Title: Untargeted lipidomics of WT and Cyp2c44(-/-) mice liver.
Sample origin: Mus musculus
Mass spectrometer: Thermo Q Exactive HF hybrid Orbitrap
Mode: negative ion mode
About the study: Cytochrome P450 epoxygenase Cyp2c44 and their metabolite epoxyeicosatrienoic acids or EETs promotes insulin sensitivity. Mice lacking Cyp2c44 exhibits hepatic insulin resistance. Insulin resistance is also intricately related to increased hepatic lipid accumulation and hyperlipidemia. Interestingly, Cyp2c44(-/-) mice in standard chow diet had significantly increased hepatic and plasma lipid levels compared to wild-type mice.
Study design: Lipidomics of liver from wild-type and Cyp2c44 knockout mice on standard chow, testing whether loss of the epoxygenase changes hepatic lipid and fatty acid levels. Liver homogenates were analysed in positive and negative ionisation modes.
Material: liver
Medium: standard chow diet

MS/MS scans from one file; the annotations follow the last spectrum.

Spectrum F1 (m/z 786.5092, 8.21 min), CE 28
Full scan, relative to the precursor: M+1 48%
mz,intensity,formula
59.0142,9,C2H3O2-
78.9587,14,O3P-
140.0122,17,C2H7NO4P-
196.0380,12,C5H11NO5P-
259.2421,5,
279.2337,71,C18H31O2-
281.2523,65,
283.2430,15,C21H31-
300.9728,7,
303.2341,37,C20H31O2-
325.2188,20,C22H29O2-
327.2333,38,C22H31O2-
478.2944,6,C23H45NO7P-
786.5099,100,C45H73NO8P- (precursor)
Spectrum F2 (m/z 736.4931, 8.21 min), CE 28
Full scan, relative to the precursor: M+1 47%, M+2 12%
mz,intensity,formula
59.0141,4,C2H3O2-
78.9587,6,O3P-
140.0120,8,C2H7NO4P-
196.0379,6,C5H11NO5P-
253.2177,73,C16H29O2-
254.2216,5,
259.2440,9,C19H31-
303.2339,100,C20H31O2-
304.2378,8,
450.2632,5,C21H41NO7P-
736.4938,60,C41H71NO8P- (precursor)
Spectrum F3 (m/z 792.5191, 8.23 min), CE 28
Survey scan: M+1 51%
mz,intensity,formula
59.0141,5,
78.9586,13,
152.9965,9,C3H6O5P-
168.0074,9,C3H7NO5P-
255.2335,16,C16H31O2-
259.2431,10,C19H31-
279.2346,13,
281.2494,72,C18H33O2-
282.2527,6,
300.9828,4,
303.2339,100,C20H31O2-
304.2382,6,
329.2493,9,C22H33O2-
792.5217,100,C44H75NO9P- (precursor)
Spectrum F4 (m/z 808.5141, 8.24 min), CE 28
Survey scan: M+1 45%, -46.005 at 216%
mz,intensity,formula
78.9587,41,O3P-
96.9700,7,H2O4P-
152.9961,66,C3H6O5P-
255.2333,45,C16H31O2-
256.2364,6,
281.2491,100,C18H33O2-
282.2530,7,
303.2339,22,C20H31O2-
329.2494,8,C22H33O2-
391.2266,5,C19H36O6P-
417.2417,10,C21H38O6P-
435.2507,5,C21H40O7P-
721.4823,26,C41H70O8P- (loss of C3H5NO2)
808.5156,56,C44H75NO10P- (precursor)
Spectrum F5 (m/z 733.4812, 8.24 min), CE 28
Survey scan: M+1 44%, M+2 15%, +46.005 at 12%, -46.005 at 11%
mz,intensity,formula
59.0139,7,C2H3O2-
78.9587,14,O3P-
110.9855,15,CH4O4P-
167.0117,10,C4H8O5P-
168.0437,9,
229.1967,5,C17H25-
255.2332,100,C16H31O2-
256.2368,6,
283.2434,23,C21H31-
300.9769,6,
327.2336,65,C22H31O2-
423.2527,9,C20H40O7P-
673.5275,13,
733.4837,76,C42H70O8P- (precursor)
Spectrum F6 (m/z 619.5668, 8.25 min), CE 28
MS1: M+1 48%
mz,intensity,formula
59.0141,2,C2H3O2-
154.8871,1,
154.9020,1,
255.2336,1,C16H31O2-
300.9460,1,
300.9859,1,
557.5670,3,C39H73O- (loss of CH2O3)
575.5781,11,C39H75O2- (loss of CO2)
576.5834,1,
601.5559,8,C40H73O3- (loss of H2O)
602.5596,1,
619.5678,100,C40H75O4- (precursor)
Spectrum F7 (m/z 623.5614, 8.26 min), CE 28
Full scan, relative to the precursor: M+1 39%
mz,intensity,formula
53.0040,8,C3HO-
59.0141,57,C2H3O2-
136.0136,8,
145.1405,8,
178.8435,8,
217.2522,13,
300.9628,10,
375.8261,11,
507.4790,19,C33H63O3-
549.5117,10,
587.5432,17,C39H71O3- (loss of 2 H2O)
589.5568,34,
605.5529,100,C39H73O4- (loss of H2O)
606.5604,9,
Spectrum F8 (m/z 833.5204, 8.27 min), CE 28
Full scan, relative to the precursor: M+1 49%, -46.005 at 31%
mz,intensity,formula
78.9587,24,O3P-
96.9700,7,H2O4P-
152.9961,25,C3H6O5P-
223.0016,11,C6H8O7P-
241.0122,44,C6H10O8P-
255.2333,74,C16H31O2-
279.2334,75,C18H31O2-
280.2371,7,
281.2511,6,
283.2645,8,C18H35O2-
297.0386,6,C9H14O9P-
300.9594,8,
391.2273,12,
833.5205,100,C43H78O13P- (precursor)

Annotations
F1 (786.5092): Level 3: PE 40:8 | C45H74NO8P | [M-H]-.
F2 (736.4931): phosphatidylethanolamine; PE 16:1_20:4; C41H72NO8P; [M-H]-. Chain lengths come from the fragments; sn-positions and double-bond positions are open.
F3 (792.5191): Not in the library, but it fragments like PE 38:5 offset by +27.9949 = +CO. Formula C44H76NO9P, [M-H]-. The scaffold is a hypothesis.
F4 (808.5141): phosphatidylserine; PS 38:5; C44H76NO10P; [M-H]-.
F5 (733.4812): The ion is C42H70O8P-. Likely class: Glycerophospholipids.
F6 (619.5668): C40H75O4-; most likely C40H76O4 as [M-H]-. No structure assigned. Likely class: Fatty Acyls.
F7 (623.5614): Best ion formula, uncertain: C39H75O5-.
F8 (833.5204): Level 3: PI 16:0_18:2 | C43H79O13P | [M-H]-.
